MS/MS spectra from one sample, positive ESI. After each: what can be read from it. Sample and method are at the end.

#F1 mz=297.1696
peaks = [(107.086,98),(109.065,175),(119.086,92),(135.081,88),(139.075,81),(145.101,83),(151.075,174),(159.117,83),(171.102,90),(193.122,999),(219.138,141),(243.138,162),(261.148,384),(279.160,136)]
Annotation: Ion C16H25O5+, likely [M+H]+ of C16H24O5; structure open. Estimated probability 0.70. tR 8.2 min.
Assigned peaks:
279.160: C16H23O4+ (H2O lost)
261.148: C16H21O3+ (2 H2O lost)
243.138: C16H19O2+ (3 H2O lost)
219.138: C14H19O2+ (C2H6O3 lost)
193.122: C12H17O2+
171.102: C9H15O3+
159.117: C12H15+
151.075: C9H11O2+
139.075: C8H11O2+
135.081: C9H11O+
119.086: C9H11+
109.065: C7H9O+
107.086: C8H11+

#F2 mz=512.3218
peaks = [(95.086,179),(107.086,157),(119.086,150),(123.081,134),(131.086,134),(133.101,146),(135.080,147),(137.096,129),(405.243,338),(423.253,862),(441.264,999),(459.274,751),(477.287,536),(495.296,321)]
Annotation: The ion is C27H46NO8+. Estimated probability 1.00. tR 8.9 min.
Assigned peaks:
495.296: C27H43O8+ (NH3 lost)
477.287: C27H41O7+ (H2O + NH3 lost)
459.274: C27H39O6+ (2 H2O + NH3 lost)
441.264: C27H37O5+ (H9NO3 lost)
423.253: C27H35O4+ (H11NO4 lost)
137.096: C9H13O+
135.080: C9H11O+
131.086: C10H11+
123.081: C8H11O+
119.086: C9H11+
107.086: C8H11+
95.086: C7H11+

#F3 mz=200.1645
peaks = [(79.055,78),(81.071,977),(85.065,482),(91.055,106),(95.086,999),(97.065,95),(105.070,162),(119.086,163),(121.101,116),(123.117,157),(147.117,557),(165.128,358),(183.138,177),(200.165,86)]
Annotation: The ion is C11H22NO2+. Estimated probability 0.96. tR 7.7 min.
Assigned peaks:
200.165: precursor
183.138: C11H19O2+ (NH3 lost)
165.128: C11H17O+ (H2O + NH3 lost)
147.117: C11H15+ (2 H2O + NH3 lost)
123.117: C9H15+ (C2H7NO2 lost)
119.086: C9H11+ (C2H11NO2 lost)
105.070: C8H9+ (C3H13NO2 lost)
97.065: C6H9O+
95.086: C7H11+
91.055: C7H7+
85.065: C5H9O+
81.071: C6H9+
79.055: C6H7+

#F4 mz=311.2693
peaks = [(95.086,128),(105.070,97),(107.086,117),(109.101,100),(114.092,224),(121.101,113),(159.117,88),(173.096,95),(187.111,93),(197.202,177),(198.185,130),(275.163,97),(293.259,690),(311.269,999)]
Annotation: Ion formula probably C18H35N2O2+. Estimated probability 0.80. tR 7.8 min.
Assigned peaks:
311.269: precursor
293.259: C18H33N2O+ (H2O lost)
198.185: C12H24NO+
197.202: C12H25N2+
159.117: C12H15+
114.092: C6H12NO+
109.101: C8H13+
107.086: C8H11+
105.070: C8H9+
95.086: C7H11+

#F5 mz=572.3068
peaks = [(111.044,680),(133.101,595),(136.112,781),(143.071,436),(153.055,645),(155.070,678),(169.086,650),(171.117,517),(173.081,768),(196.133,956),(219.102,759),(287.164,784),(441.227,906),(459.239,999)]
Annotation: The ion is C28H46NO11+. Estimated probability 0.92. tR 6.7 min.
Assigned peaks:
459.239: C26H35O7+
219.102: C13H15O3+
196.133: C11H18NO2+
173.081: C8H13O4+
171.117: C13H15+
169.086: C9H13O3+
155.070: C8H11O3+
153.055: C8H9O3+
143.071: C7H11O3+
111.044: C6H7O2+

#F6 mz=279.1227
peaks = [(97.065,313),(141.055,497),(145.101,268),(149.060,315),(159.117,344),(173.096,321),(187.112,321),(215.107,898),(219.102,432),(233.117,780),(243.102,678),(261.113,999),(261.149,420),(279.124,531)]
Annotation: The ion is C15H19O5+. Estimated probability 1.00. tR 6.4 min.
Assigned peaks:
279.124: precursor
261.113: C15H17O4+ (H2O lost)
243.102: C15H15O3+ (2 H2O lost)
219.102: C13H15O3+ (C2H4O2 lost)
215.107: C14H15O2+ (CH2O2 + H2O lost)
187.112: C13H15O+ (C2H4O4 lost)
173.096: C12H13O+
159.117: C12H15+
149.060: C9H9O2+
141.055: C7H9O3+
97.065: C6H9O+

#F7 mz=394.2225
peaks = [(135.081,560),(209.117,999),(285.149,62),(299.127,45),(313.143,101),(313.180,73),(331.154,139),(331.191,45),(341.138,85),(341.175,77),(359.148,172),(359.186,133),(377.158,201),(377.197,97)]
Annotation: [M+NH4]+ of C21H28O6: Bisphenol A bis(2,3-dihydroxypropyl) ether, CC(C)(c1ccc(OCC(O)CO)cc1)c1ccc(OCC(O)CO)cc1, or an isomer much like it. Likely class: Benzene and substituted derivatives. Estimated probability 0.90. tR 6.7 min.
Candidates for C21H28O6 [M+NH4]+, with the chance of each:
Bisphenol A bis(2,3-dihydroxypropyl) ether, CC(C)(c1ccc(OCC(O)CO)cc1)c1ccc(OCC(O)CO)cc1 45%
none of these 55%
Assigned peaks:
377.197: C21H29O6+ (NH3 lost)
359.186: C21H27O5+ (H2O + NH3 lost)
341.175: C21H25O4+ (2 H2O + NH3 lost)
331.191: C20H27O4+ (CH5NO2 lost)
285.149: C18H21O3+
209.117: C12H17O3+
135.081: C9H11O+

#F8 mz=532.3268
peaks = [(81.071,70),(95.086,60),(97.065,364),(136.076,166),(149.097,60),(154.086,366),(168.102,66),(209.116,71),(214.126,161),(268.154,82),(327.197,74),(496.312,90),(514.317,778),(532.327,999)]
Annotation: Ion C30H46NO7+, likely [M+H]+ of C30H45NO7; structure open. Estimated probability 0.83. tR 9.4 min.
Assigned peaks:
532.327: precursor
514.317: C30H44NO6+ (H2O lost)
327.197: C21H27O3+
268.154: C14H22NO4+
168.102: C9H14NO2+
154.086: C8H12NO2+
149.097: C10H13O+
136.076: C8H10NO+
97.065: C6H9O+
95.086: C7H11+
81.071: C6H9+

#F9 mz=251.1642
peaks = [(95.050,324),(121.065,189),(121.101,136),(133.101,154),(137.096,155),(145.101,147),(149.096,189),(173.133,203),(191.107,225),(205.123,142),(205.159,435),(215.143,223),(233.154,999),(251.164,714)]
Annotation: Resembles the [M+H-H2O]+ spectrum of artemisinin (CC1CCC2C(C)C(=O)OC3OC4(C)CCC1C32OO4, m/z 265.1434); the precursor differs by +H2 -O. (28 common, 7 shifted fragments) That gives C15H23O3+. Most simply a carbonyl reduced to CH2, position undetermined. Treat the relationship as a lead only. tR 7.9 min.
Assigned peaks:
251.164: precursor
233.154: C15H21O2+ (H2O lost)
215.143: C15H19O+ (2 H2O lost)
205.159: C14H21O+ (CH2O2 lost)
205.123: C13H17O2+ (C2H6O lost)
191.107: C12H15O2+ (C3H8O lost)
173.133: C13H17+ (C2H6O3 lost)
149.096: C10H13O+
137.096: C9H13O+
121.065: C8H9O+
95.050: C6H7O+

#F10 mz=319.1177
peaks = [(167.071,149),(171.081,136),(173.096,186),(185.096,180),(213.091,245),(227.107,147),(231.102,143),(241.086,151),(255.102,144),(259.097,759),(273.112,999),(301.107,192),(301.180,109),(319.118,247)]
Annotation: Ion C17H19O6+, likely [M+H]+ of C17H18O6; structure open. Estimated probability 0.85. tR 7.9 min.
Assigned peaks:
319.118: precursor
301.107: C17H17O5+ (H2O lost)
273.112: C16H17O4+ (CH2O2 lost)
259.097: C15H15O4+ (C2H4O2 lost)
255.102: C16H15O3+ (CH2O2 + H2O lost)
241.086: C15H13O3+ (C2H6O3 lost)
231.102: C14H15O3+ (C3H4O3 lost)
227.107: C15H15O2+ (C2H4O4 lost)
213.091: C14H13O2+
185.096: C13H13O+
173.096: C12H13O+
171.081: C12H11O+
167.071: C9H11O3+

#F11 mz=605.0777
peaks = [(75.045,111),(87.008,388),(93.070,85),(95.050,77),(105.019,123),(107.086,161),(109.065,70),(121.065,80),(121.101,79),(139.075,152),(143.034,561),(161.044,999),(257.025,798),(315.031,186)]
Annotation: The ion is best explained as C26H21O17+. tR 8.3 min.
Assigned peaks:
161.044: C6H9O5+
143.034: C6H7O4+
139.075: C8H11O2+
121.065: C8H9O+
109.065: C7H9O+
107.086: C8H11+
105.019: C3H5O4+
95.050: C6H7O+
93.070: C7H9+
87.008: C3H3O3+
75.045: C3H7O2+

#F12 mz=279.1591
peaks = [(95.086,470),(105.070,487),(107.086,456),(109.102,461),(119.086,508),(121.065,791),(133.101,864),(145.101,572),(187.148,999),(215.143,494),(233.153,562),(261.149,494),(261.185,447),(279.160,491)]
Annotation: Level 3: related to the [M+H]+ ion of Burrodin, C=C1C(=O)OC2CC(C)C3C(O)CC(=O)C3(C)CC12, with +CH2 (+14.0157 Da). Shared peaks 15, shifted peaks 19. Formula C16H22O4, [M+H]+. The formula is firmer than the structure. tR 9.3 min.
Assigned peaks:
279.160: precursor
261.149: C16H21O3+ (H2O lost)
233.153: C15H21O2+ (CH2O2 lost)
215.143: C15H19O+ (CH2O2 + H2O lost)
187.148: C14H19+ (C2H4O4 lost)
121.065: C8H9O+
119.086: C9H11+
109.102: C8H13+
107.086: C8H11+
105.070: C8H9+
95.086: C7H11+

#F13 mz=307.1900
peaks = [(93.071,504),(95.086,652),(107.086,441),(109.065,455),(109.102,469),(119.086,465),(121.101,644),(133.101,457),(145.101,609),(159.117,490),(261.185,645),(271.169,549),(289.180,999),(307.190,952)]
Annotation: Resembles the [M+H-H2O]+ spectrum of artemisinin (CC1CCC2C(C)C(=O)OC3OC4(C)CCC1C32OO4, m/z 265.1434); the precursor differs by +C3H6. 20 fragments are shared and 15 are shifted. That gives C18H27O4+. The link is tentative. tR 9.6 min.
Assigned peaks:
307.190: precursor
289.180: C18H25O3+ (H2O lost)
271.169: C18H23O2+ (2 H2O lost)
261.185: C17H25O2+ (CH2O2 lost)
159.117: C12H15+
119.086: C9H11+
109.102: C8H13+
109.065: C7H9O+
107.086: C8H11+
95.086: C7H11+
93.071: C7H9+

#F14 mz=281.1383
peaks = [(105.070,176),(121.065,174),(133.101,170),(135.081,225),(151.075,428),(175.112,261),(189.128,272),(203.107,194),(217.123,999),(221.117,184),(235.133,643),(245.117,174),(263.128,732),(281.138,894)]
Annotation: The ion is C15H21O5+. Estimated probability 1.00. tR 6.3 min.
Assigned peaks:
281.138: precursor
263.128: C15H19O4+ (H2O lost)
245.117: C15H17O3+ (2 H2O lost)
235.133: C14H19O3+ (CH2O2 lost)
217.123: C14H17O2+ (CH2O2 + H2O lost)
203.107: C13H15O2+ (C2H6O3 lost)
189.128: C13H17O+ (C2H4O4 lost)
175.112: C12H15O+
151.075: C9H11O2+
135.081: C9H11O+
121.065: C8H9O+
105.070: C8H9+

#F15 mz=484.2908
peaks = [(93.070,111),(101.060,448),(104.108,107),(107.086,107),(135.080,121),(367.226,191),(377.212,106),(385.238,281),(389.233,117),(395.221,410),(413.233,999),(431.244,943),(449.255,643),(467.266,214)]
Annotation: Ion C25H42NO8+, likely [M+NH4]+ of C25H38O8; structure open. Estimated probability 0.92. tR 8.8 min.
Assigned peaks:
467.266: C25H39O8+ (NH3 lost)
449.255: C25H37O7+ (H2O + NH3 lost)
431.244: C25H35O6+ (2 H2O + NH3 lost)
413.233: C25H33O5+ (H9NO3 lost)
389.233: C23H33O5+ (C2H9NO3 lost)
385.238: C24H33O4+ (CH9NO4 lost)
135.080: C9H11O+
107.086: C8H11+
101.060: C5H9O2+
93.070: C7H9+

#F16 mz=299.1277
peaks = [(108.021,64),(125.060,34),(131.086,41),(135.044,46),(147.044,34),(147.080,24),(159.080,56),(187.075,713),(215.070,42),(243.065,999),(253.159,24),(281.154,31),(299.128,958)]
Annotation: Ion C18H19O4+, likely [M+H]+ of C18H18O4; structure open. Estimated probability 0.90. tR 8.3 min.
Assigned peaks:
299.128: precursor
243.065: C14H11O4+ (C4H8 lost)
215.070: C13H11O3+ (C5H8O lost)
187.075: C12H11O2+
159.080: C11H11O+
135.044: C8H7O2+
131.086: C10H11+

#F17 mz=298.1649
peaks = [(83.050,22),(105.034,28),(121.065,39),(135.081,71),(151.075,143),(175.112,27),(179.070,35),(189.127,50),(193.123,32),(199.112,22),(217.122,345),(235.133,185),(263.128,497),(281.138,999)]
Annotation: Ion C15H24NO5+, likely [M+NH4]+ of C15H20O5; structure open. Estimated probability 1.00. tR 6.3 min.
Assigned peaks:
281.138: C15H21O5+ (NH3 lost)
263.128: C15H19O4+ (H2O + NH3 lost)
235.133: C14H19O3+ (CH5NO2 lost)
217.122: C14H17O2+ (CH7NO3 lost)
189.127: C13H17O+
151.075: C9H11O2+
135.081: C9H11O+

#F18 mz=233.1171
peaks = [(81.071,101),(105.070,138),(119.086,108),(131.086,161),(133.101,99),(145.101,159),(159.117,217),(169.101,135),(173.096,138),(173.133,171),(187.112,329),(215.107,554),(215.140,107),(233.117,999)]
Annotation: The ion is C14H17O3+. Estimated probability 1.00. tR 8.7 min.
Assigned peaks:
233.117: precursor
215.107: C14H15O2+ (H2O lost)
187.112: C13H15O+ (CH2O2 lost)
173.096: C12H13O+ (C2H4O2 lost)
169.101: C13H13+ (CH2O2 + H2O lost)
159.117: C12H15+ (C2H2O3 lost)
131.086: C10H11+
119.086: C9H11+
105.070: C8H9+
81.071: C6H9+

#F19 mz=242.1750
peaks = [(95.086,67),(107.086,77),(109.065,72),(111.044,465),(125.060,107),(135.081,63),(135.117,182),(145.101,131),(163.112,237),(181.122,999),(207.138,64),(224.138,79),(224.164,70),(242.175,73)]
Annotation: The ion is C13H24NO3+. Estimated probability 1.00. tR 6.9 min.
Assigned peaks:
242.175: precursor
207.138: C13H19O2+ (H2O + NH3 lost)
181.122: C11H17O2+ (C2H7NO lost)
163.112: C11H15O+ (C2H9NO2 lost)
135.117: C10H15+
125.060: C7H9O2+
111.044: C6H7O2+
109.065: C7H9O+
107.086: C8H11+
95.086: C7H11+

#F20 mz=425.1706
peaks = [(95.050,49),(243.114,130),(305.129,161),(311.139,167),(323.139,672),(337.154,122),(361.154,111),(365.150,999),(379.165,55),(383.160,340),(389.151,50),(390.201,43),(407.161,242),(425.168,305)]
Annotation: Ion C23H25N2O6+, likely [M+H]+ of C23H24N2O6; structure open. Estimated probability 0.86. tR 7.8 min.
Assigned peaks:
425.168: precursor
407.161: C23H23N2O5+ (H2O lost)
389.151: C23H21N2O4+ (2 H2O lost)
383.160: C21H23N2O5+ (C2H2O lost)
365.150: C21H21N2O4+ (C2H4O2 lost)
361.154: C19H23NO6+•
323.139: C19H19N2O3+
305.129: C19H17N2O2+
243.114: C14H15N2O2+
95.050: C6H7O+

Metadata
Source given for the study: environmental samples
Mass spectrometer: Q Exactive
Preparation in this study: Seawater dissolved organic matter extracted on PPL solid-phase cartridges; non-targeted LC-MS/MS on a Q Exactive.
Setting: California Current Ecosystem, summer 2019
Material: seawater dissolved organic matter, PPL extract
Extract: PPL solid-phase extraction
Study: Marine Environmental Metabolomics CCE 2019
